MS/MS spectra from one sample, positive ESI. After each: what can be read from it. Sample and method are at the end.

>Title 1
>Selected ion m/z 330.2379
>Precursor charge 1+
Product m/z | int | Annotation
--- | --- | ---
113.0727 | 0.05 | C5H9N2O+
159.0746 | 0.32 | C6H11N2O3+ loss of C10H21NO
313.2123 | 1.00 | C16H29N2O4+ loss of NH3
314.2137 | 0.16 | 
330.2390 | 0.06 | C16H32N3O4+ precursor
$$$$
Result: [M+H]+ of C16H31N3O4; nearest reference CCCCCCCCCC(=O)NC(CCCNC(N)=O)C(=O)O, or a close isomer. tR 4.3 min.

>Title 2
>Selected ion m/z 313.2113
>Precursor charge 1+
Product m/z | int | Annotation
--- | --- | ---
85.0982 | 0.08 | 
95.0914 | 0.10 | 
113.0702 | 0.24 | C5H9N2O+
114.0572 | 0.08 | 
155.1379 | 0.29 | 
159.0460 | 0.05 | 
159.0757 | 1.00 | C6H11N2O3+ loss of C10H18O
160.0750 | 0.11 | C10H10NO+ loss of C6H19NO3
161.0903 | 0.08 | C6H13N2O3+ loss of C10H16O
165.0914 | 0.09 | C10H13O2+ loss of C6H16N2O2
169.1317 | 0.10 | C9H17N2O+ loss of C7H12O3
197.1286 | 0.05 | C10H17N2O2+ loss of C6H12O2
200.1676 | 0.30 | 
201.1607 | 0.07 | C10H21N2O2+ loss of C6H8O2
252.0950 | 0.05 | 
269.2213 | 0.05 | C15H29N2O2+ loss of CO2
273.1258 | 0.08 | 
278.1438 | 0.07 | 
279.2473 | 0.05 | 
295.2063 | 0.14 | 
296.1856 | 0.07 | C16H26NO4+ loss of NH3
313.2080 | 0.30 | C16H29N2O4+ precursor
$$$$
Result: Composition C16H29N2O4+; not identified further. Confidence 0.97. tR 4.3 min.

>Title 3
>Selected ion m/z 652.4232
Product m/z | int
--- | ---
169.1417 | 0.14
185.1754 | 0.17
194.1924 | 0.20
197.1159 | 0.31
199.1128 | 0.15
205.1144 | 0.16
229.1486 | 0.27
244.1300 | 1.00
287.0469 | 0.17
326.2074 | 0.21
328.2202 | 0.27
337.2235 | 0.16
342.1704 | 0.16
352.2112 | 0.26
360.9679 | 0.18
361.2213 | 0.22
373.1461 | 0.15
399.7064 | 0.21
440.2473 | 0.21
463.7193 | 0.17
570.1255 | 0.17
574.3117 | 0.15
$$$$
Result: Unknown. tR 4.3 min.

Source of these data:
Source: Staphylococcus epidermidis
Mass spectrometer: maXis
Material: bacterial culture supernatant extract
Setting: healthy human skin isolate
Extract: methanol
Medium: Tryptic Soy Broth
Data set: Staphylococcus healthy skin isolates
